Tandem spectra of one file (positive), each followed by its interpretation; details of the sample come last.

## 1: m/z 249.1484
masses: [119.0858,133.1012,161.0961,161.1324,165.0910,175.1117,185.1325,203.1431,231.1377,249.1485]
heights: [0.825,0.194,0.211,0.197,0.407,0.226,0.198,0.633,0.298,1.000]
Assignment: Likely formula C15H20O3 ([M+H]+, ion C15H21O3+). Elutes at 7.5 min.
Fragment ions: 119.0858: C9H11+ | 161.0961: C11H13O+ (C4H8O2 lost) | 161.1324: C12H17+ (C3H4O3 lost) | 165.0910: C10H13O2+ (C5H8O lost) | 175.1117: C12H15O+ (C3H6O2 lost) | 185.1325: C14H17+ (CH2O2 + H2O lost) | 203.1431: C14H19O+ (CH2O2 lost) | 231.1377: C15H19O2+ (H2O lost) | 249.1485: C15H21O3+ (precursor)

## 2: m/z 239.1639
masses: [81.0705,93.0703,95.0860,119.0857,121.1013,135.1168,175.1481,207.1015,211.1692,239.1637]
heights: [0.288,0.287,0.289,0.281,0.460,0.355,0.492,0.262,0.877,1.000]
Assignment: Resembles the [M+H-H2O]+ spectrum of 5-hydroxyculmorin (CC1(C)C(O)CCC2(C)C3C(O)CC2(C)C(O)C31, m/z 237.1849); the precursor differs by +O -CH2. That gives C14H23O3+. The formula is firmer than the structure. Elutes at 7.7 min.
Fragment ions: 81.0705: C6H9+ | 93.0703: C7H9+ | 95.0860: C7H11+ | 119.0857: C9H11+ | 135.1168: C10H15+ | 175.1481: C13H19+ (CH2O2 + H2O lost) | 239.1637: C14H23O3+ (precursor)

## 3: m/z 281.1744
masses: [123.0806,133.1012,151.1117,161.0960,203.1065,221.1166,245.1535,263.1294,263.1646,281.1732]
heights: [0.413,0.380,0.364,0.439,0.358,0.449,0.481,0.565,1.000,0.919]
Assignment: Composition C16H25O4+; not identified further. Elutes at 7.7 min.
Fragment ions: 123.0806: C8H11O+ | 151.1117: C10H15O+ | 161.0960: C11H13O+ | 203.1065: C13H15O2+ (C3H10O2 lost) | 245.1535: C16H21O2+ (2 H2O lost) | 263.1646: C16H23O3+ (H2O lost) | 281.1732: C16H25O4+ (precursor)

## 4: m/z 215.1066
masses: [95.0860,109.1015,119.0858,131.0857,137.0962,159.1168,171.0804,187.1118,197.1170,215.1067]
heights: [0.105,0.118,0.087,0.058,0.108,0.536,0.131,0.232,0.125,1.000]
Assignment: Composition C14H15O2+; not identified further. Elutes at 7.5 min.
Fragment ions: 95.0860: C7H11+ | 119.0858: C9H11+ (C5H4O2 lost) | 131.0857: C10H11+ (C4H4O2 lost) | 159.1168: C12H15+ (C2O2 lost) | 171.0804: C12H11O+ (C2H4O lost) | 187.1118: C13H15O+ (CO lost) | 215.1067: C14H15O2+ (precursor)

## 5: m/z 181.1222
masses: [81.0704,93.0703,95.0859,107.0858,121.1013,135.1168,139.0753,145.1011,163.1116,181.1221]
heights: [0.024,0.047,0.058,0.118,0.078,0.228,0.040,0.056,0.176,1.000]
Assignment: Dihydroactinidiolide, C11H16O2, [M+H]+, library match (level 2). SMILES C1(=O)C=C2C(C)(C)CCCC2(C)O1. Elutes at 7.8 min.
Fragment ions: 81.0704: C6H9+ | 93.0703: C7H9+ (C4H8O2 lost) | 95.0859: C7H11+ (C4H6O2 lost) | 107.0858: C8H11+ (C3H6O2 lost) | 135.1168: C10H15+ (CH2O2 lost) | 139.0753: C8H11O2+ (C3H6 lost) | 145.1011: C11H13+ (2 H2O lost) | 163.1116: C11H15O+ (H2O lost) | 181.1221: C11H17O2+ (precursor)

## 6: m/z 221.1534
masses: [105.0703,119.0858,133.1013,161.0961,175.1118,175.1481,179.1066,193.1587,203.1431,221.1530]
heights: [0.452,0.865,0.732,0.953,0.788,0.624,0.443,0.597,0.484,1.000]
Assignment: Composition C14H21O2+; not identified further. Elutes at 7.7 min.
Fragment ions: 105.0703: C8H9+ | 119.0858: C9H11+ | 161.0961: C11H13O+ (C3H8O lost) | 175.1118: C12H15O+ (C2H6O lost) | 175.1481: C13H19+ (CH2O2 lost) | 179.1066: C11H15O2+ (C3H6 lost) | 193.1587: C13H21O+ (CO lost) | 203.1431: C14H19O+ (H2O lost) | 221.1530: C14H21O2+ (precursor)

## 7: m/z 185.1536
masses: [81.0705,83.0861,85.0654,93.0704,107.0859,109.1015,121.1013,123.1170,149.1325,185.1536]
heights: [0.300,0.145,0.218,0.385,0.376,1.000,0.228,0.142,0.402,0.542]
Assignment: Likely formula C11H20O2 ([M+H]+, ion C11H21O2+). Elutes at 7.5 min.
Fragment ions: 81.0705: C6H9+ | 83.0861: C6H11+ | 85.0654: C5H9O+ | 93.0704: C7H9+ (C4H12O2 lost) | 107.0859: C8H11+ (C3H10O2 lost) | 109.1015: C8H13+ (C3H8O2 lost) | 123.1170: C9H15+ (C2H6O2 lost) | 149.1325: C11H17+ (2 H2O lost) | 185.1536: C11H21O2+ (precursor)

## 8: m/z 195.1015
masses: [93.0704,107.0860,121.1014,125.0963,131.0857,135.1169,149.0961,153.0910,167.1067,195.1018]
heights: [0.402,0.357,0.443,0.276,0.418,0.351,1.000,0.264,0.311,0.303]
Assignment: Composition C11H15O3+; not identified further. Elutes at 7.8 min.
Fragment ions: 93.0704: C7H9+ | 107.0860: C8H11+ (C3H4O3 lost) | 125.0963: C8H13O+ (C3H2O2 lost) | 131.0857: C10H11+ (CH2O2 + H2O lost) | 149.0961: C10H13O+ (CH2O2 lost) | 153.0910: C9H13O2+ (C2H2O lost) | 167.1067: C10H15O2+ (CO lost) | 195.1018: C11H15O3+ (precursor)

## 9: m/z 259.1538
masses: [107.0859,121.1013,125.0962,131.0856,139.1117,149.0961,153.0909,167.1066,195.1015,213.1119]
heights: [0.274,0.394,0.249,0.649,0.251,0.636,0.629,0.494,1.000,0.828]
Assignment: Likely formula C13H22O5 ([M+H]+, ion C13H23O5+). Elutes at 7.8 min.
Fragment ions: 107.0859: C8H11+ | 125.0962: C8H13O+ | 131.0856: C10H11+ | 139.1117: C9H15O+ | 149.0961: C10H13O+ | 153.0909: C9H13O2+ | 167.1066: C10H15O2+ (C3H8O3 lost) | 195.1015: C11H15O3+ (C2H8O2 lost) | 213.1119: C11H17O4+ (C2H6O lost)

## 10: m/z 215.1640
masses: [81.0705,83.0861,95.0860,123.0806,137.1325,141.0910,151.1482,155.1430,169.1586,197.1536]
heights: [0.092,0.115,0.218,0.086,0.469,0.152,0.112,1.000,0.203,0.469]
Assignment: Likely formula C12H22O3 ([M+H]+, ion C12H23O3+). Elutes at 7.8 min.
Fragment ions: 81.0705: C6H9+ | 83.0861: C6H11+ | 95.0860: C7H11+ | 137.1325: C10H17+ (C2H6O3 lost) | 141.0910: C8H13O2+ (C4H10O lost) | 151.1482: C11H19+ (CH2O2 + H2O lost) | 155.1430: C10H19O+ (C2H4O2 lost) | 169.1586: C11H21O+ (CH2O2 lost) | 197.1536: C12H21O2+ (H2O lost)

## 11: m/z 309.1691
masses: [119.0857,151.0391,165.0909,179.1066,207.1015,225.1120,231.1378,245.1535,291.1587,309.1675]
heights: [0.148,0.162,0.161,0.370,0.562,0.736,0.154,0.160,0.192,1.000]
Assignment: Not annotated. Elutes at 7.7 min.

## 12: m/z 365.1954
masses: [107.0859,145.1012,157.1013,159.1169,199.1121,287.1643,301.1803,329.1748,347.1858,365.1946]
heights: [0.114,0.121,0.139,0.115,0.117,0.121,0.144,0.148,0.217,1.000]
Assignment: Composition C20H29O6+; not identified further. Elutes at 7.5 min.
Fragment ions: 107.0859: C8H11+ | 145.1012: C11H13+ | 157.1013: C12H13+ | 159.1169: C12H15+ | 199.1121: C14H15O+ | 287.1643: C18H23O3+ (C2H6O3 lost) | 301.1803: C19H25O3+ (CH2O2 + H2O lost) | 329.1748: C20H25O4+ (2 H2O lost) | 347.1858: C20H27O5+ (H2O lost) | 365.1946: C20H29O6+ (precursor)

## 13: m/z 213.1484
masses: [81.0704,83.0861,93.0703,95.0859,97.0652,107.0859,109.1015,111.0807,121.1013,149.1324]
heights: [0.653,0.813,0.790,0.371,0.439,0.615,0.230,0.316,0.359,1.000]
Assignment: Composition C12H21O3+; not identified further. Elutes at 7.8 min.
Fragment ions: 81.0704: C6H9+ | 83.0861: C6H11+ | 93.0703: C7H9+ | 95.0859: C7H11+ | 97.0652: C6H9O+ | 107.0859: C8H11+ | 109.1015: C8H13+ | 111.0807: C7H11O+ | 149.1324: C11H17+ (CH2O2 + H2O lost)

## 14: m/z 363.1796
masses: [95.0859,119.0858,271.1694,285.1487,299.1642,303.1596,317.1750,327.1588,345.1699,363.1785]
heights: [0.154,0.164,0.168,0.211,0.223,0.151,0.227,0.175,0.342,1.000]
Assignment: No annotation. Elutes at 7.6 min.

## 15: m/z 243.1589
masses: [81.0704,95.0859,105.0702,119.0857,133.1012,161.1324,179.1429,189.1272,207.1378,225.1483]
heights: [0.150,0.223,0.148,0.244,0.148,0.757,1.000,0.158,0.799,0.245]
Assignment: Composition C13H23O4+; not identified further. Elutes at 7.6 min.
Fragment ions: 81.0704: C6H9+ | 95.0859: C7H11+ | 105.0702: C8H9+ | 119.0857: C9H11+ | 161.1324: C12H17+ (CH6O4 lost) | 179.1429: C12H19O+ (CH2O2 + H2O lost) | 189.1272: C13H17O+ (3 H2O lost) | 207.1378: C13H19O2+ (2 H2O lost) | 225.1483: C13H21O3+ (H2O lost)

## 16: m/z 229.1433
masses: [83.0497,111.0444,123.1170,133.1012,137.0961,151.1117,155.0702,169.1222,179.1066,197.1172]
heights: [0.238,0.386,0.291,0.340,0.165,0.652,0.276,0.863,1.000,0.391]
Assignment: Likely formula C12H20O4 ([M+H]+, ion C12H21O4+). Elutes at 7.5 min.
Fragment ions: 83.0497: C5H7O+ | 111.0444: C6H7O2+ | 123.1170: C9H15+ | 137.0961: C9H13O+ (C3H8O3 lost) | 151.1117: C10H15O+ (C2H6O3 lost) | 155.0702: C8H11O3+ (C4H10O lost) | 169.1222: C10H17O2+ (C2H4O2 lost) | 179.1066: C11H15O2+ (CH6O2 lost) | 197.1172: C11H17O3+ (CH4O lost)

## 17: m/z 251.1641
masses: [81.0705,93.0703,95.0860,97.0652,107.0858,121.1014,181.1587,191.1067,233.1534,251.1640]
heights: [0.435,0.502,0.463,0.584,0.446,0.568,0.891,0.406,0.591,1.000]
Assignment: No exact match. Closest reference: Dihydroartemisinin, CC1CCC2C(C)C(O)OC3OC4(C)CCC1C32OO4 ([M+H-2H2O]+ 249.1485), shifted by +2.0157 (+H2). Ion formula C15H23O3+. The formula is firmer than the structure. Elutes at 7.7 min.
Fragment ions: 81.0705: C6H9+ | 93.0703: C7H9+ | 95.0860: C7H11+ | 97.0652: C6H9O+ | 107.0858: C8H11+ | 191.1067: C12H15O2+ (C3H8O lost) | 233.1534: C15H21O2+ (H2O lost) | 251.1640: C15H23O3+ (precursor)

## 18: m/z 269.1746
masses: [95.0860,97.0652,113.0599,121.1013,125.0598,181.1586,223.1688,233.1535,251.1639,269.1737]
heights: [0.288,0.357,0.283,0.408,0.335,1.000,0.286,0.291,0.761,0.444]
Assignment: Composition C15H25O4+; not identified further. Elutes at 7.7 min.
Fragment ions: 95.0860: C7H11+ | 97.0652: C6H9O+ | 113.0599: C6H9O2+ | 125.0598: C7H9O2+ | 181.1586: C12H21O+ (C3H4O3 lost) | 223.1688: C14H23O2+ (CH2O2 lost) | 233.1535: C15H21O2+ (2 H2O lost) | 251.1639: C15H23O3+ (H2O lost) | 269.1737: C15H25O4+ (precursor)

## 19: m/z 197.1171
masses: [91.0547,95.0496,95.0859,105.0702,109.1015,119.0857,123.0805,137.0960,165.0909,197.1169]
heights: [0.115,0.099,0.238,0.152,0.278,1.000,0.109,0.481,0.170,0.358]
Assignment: Level 3: related to the [M+H]+ ion of Methyl jasmonate, CCC=CCC1C(=O)CCC1CC(=O)OC, with -C2H4 (-28.0313 Da). Ion C11H17O3+, neutral C11H16O3. The scaffold is a hypothesis. Elutes at 7.7 min.
Fragment ions: 91.0547: C7H7+ | 95.0496: C6H7O+ | 95.0859: C7H11+ | 105.0702: C8H9+ (C3H8O3 lost) | 109.1015: C8H13+ (C3H4O3 lost) | 119.0857: C9H11+ (C2H6O3 lost) | 123.0805: C8H11O+ (C3H6O2 lost) | 137.0960: C9H13O+ (C2H4O2 lost) | 165.0909: C10H13O2+ (CH4O lost) | 197.1169: C11H17O3+ (precursor)

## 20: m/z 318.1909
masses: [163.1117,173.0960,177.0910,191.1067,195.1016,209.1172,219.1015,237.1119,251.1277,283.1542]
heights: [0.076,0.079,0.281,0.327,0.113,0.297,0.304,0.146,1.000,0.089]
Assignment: Likely formula C15H24O6 ([M+NH4]+, ion C15H28NO6+). Elutes at 7.5 min.
Fragment ions: 163.1117: C11H15O+ | 173.0960: C12H13O+ | 191.1067: C12H15O2+ | 209.1172: C12H17O3+ | 219.1015: C13H15O3+ (C2H13NO3 lost) | 237.1119: C13H17O4+ (C2H11NO2 lost) | 251.1277: C14H19O4+ (CH9NO2 lost) | 283.1542: C15H23O5+ (H2O + NH3 lost)

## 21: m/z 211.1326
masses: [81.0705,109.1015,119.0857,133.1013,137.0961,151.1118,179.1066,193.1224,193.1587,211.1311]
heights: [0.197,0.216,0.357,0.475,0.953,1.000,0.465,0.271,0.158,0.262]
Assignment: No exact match. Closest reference: Methyl jasmonate, CCC=CCC1C(=O)CCC1CC(=O)OC ([M+H]+ 225.1485), shifted by -14.0157 (-CH2). Formula C12H18O3, [M+H]+. Probably one CH2 fewer (demethylated form or lower homolog); the site is not known. The link is tentative. Elutes at 7.7 min.
Fragment ions: 81.0705: C6H9+ | 109.1015: C8H13+ | 119.0857: C9H11+ (C3H8O3 lost) | 137.0961: C9H13O+ (C3H6O2 lost) | 151.1118: C10H15O+ (C2H4O2 lost) | 179.1066: C11H15O2+ (CH4O lost) | 193.1224: C12H17O2+ (H2O lost) | 211.1311: C12H19O3+ (precursor)

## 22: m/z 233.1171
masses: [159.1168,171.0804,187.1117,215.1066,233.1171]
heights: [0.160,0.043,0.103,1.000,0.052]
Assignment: Composition C14H17O3+; not identified further. Elutes at 7.5 min.
Fragment ions: 159.1168: C12H15+ (C2H2O3 lost) | 171.0804: C12H11O+ (C2H6O2 lost) | 187.1117: C13H15O+ (CH2O2 lost) | 215.1066: C14H15O2+ (H2O lost) | 233.1171: C14H17O3+ (precursor)

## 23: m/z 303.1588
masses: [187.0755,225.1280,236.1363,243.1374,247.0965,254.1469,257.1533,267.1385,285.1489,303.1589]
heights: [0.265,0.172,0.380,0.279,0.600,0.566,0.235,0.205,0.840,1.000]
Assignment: Composition C18H23O4+; not identified further. Elutes at 7.6 min.
Fragment ions: 187.0755: C12H11O2+ | 225.1280: C16H17O+ (C2H6O3 lost) | 247.0965: C14H15O4+ (C4H8 lost) | 257.1533: C17H21O2+ (CH2O2 lost) | 267.1385: C18H19O2+ (2 H2O lost) | 285.1489: C18H21O3+ (H2O lost) | 303.1589: C18H23O4+ (precursor)

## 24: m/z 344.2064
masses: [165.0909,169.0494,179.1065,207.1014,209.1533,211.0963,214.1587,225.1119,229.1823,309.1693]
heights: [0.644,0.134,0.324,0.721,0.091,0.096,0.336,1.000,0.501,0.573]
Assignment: Composition C17H30NO6+; not identified further. Elutes at 7.7 min.
Fragment ions: 165.0909: C10H13O2+ | 169.0494: C8H9O4+ | 179.1065: C11H15O2+ | 209.1533: C13H21O2+ | 211.0963: C11H15O4+ | 214.1587: C15H20N+ | 225.1119: C12H17O4+ | 229.1823: C16H23N+•

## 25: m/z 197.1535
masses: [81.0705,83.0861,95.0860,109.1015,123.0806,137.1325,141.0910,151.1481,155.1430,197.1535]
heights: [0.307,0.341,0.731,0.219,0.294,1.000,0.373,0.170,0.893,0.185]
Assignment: Composition C12H21O2+; not identified further. Elutes at 7.8 min.
Fragment ions: 81.0705: C6H9+ | 83.0861: C6H11+ | 95.0860: C7H11+ | 109.1015: C8H13+ (C4H8O2 lost) | 123.0806: C8H11O+ (C4H10O lost) | 137.1325: C10H17+ (C2H4O2 lost) | 141.0910: C8H13O2+ (C4H8 lost) | 151.1481: C11H19+ (CH2O2 lost) | 155.1430: C10H19O+ (C2H2O lost) | 197.1535: C12H21O2+ (precursor)

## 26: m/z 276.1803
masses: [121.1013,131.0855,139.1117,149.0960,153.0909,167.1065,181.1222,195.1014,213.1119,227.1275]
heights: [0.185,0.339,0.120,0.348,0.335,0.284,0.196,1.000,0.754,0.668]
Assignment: Likely formula C13H22O5 ([M+NH4]+, ion C13H26NO5+). Elutes at 7.8 min.
Candidates for C13H22O5 [M+NH4]+, with the chance of each: dimethyl 4-oxoundecanedioate, COC(=O)CCCCCCC(=O)CCC(=O)OC, p=0.43 | dimethyl 6-oxoundecanedioate, COC(=O)CCCCC(=O)CCCCC(=O)OC, p=0.09 | dimethyl 5-oxoundecanedioate, COC(=O)CCCCCC(=O)CCCC(=O)OC, p=0.06 | dimethyl 2-(4-oxobutyl)heptanedioate, COC(=O)CCCCC(CCCC=O)C(=O)OC, p=0.06 | not listed, p=0.36
Fragment ions: 131.0855: C10H11+ | 139.1117: C9H15O+ | 149.0960: C10H13O+ | 167.1065: C10H15O2+ | 181.1222: C11H17O2+ (C2H9NO3 lost) | 195.1014: C11H15O3+ (C2H11NO2 lost) | 213.1119: C11H17O4+ (C2H9NO lost) | 227.1275: C12H19O4+ (CH7NO lost)

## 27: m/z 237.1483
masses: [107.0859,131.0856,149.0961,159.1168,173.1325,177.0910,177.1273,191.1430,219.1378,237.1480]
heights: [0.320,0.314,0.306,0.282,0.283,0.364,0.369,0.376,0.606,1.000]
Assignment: Likely formula C14H20O3 ([M+H]+, ion C14H21O3+). Elutes at 7.7 min.
Candidates for C14H20O3 [M+H]+, with the chance of each: CC(=O)C=C(C)C12OOC(C=C1C)CC2(C)C, p=0.09 | foedanolide, CCCCC1C(=O)C(C)=C(C)C12CCC(=O)O2, p=0.04 | not listed, p=0.87
Fragment ions: 107.0859: C8H11+ | 131.0856: C10H11+ | 149.0961: C10H13O+ (C4H8O2 lost) | 159.1168: C12H15+ (C2H6O3 lost) | 173.1325: C13H17+ (CH2O2 + H2O lost) | 177.0910: C11H13O2+ (C3H8O lost) | 177.1273: C12H17O+ (C2H4O2 lost) | 191.1430: C13H19O+ (CH2O2 lost) | 219.1378: C14H19O2+ (H2O lost) | 237.1480: C14H21O3+ (precursor)

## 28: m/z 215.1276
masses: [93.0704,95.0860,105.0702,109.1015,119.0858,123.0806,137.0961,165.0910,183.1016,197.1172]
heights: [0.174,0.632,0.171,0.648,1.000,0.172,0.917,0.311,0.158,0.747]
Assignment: Likely formula C11H18O4 ([M+H]+, ion C11H19O4+). Elutes at 7.7 min.
Fragment ions: 93.0704: C7H9+ | 95.0860: C7H11+ | 105.0702: C8H9+ | 109.1015: C8H13+ | 119.0858: C9H11+ (C2H8O4 lost) | 123.0806: C8H11O+ (C3H8O3 lost) | 137.0961: C9H13O+ (C2H6O3 lost) | 165.0910: C10H13O2+ (CH6O2 lost) | 183.1016: C10H15O3+ (CH4O lost) | 197.1172: C11H17O3+ (H2O lost)

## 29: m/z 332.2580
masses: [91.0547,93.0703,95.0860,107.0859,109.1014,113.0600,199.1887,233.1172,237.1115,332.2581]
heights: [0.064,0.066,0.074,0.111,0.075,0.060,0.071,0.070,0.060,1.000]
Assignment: Composition C21H34NO2+; not identified further. Elutes at 7.6 min.
Fragment ions: 91.0547: C7H7+ | 93.0703: C7H9+ | 95.0860: C7H11+ | 107.0859: C8H11+ | 109.1014: C8H13+ | 113.0600: C6H9O2+ | 332.2581: C21H34NO2+ (precursor)

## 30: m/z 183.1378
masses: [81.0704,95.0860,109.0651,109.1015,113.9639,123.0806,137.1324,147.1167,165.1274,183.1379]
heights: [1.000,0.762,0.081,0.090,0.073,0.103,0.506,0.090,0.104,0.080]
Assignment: Composition C11H19O2+; not identified further. Elutes at 7.7 min.
Fragment ions: 81.0704: C6H9+ | 95.0860: C7H11+ (C4H8O2 lost) | 109.0651: C7H9O+ (C4H10O lost) | 109.1015: C8H13+ (C3H6O2 lost) | 123.0806: C8H11O+ (C3H8O lost) | 137.1324: C10H17+ (CH2O2 lost) | 147.1167: C11H15+ (2 H2O lost) | 165.1274: C11H17O+ (H2O lost) | 183.1379: C11H19O2+ (precursor)

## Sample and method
Source given for the study: environmental samples
Mass spectrometer: Q Exactive
Storage ph: 2
Time: 20 h
Material: seawater extracted on PPL resin
Setting: coastal seawater pier
Treatment: xenobiotic mix spike
Dose: 10 ng
Data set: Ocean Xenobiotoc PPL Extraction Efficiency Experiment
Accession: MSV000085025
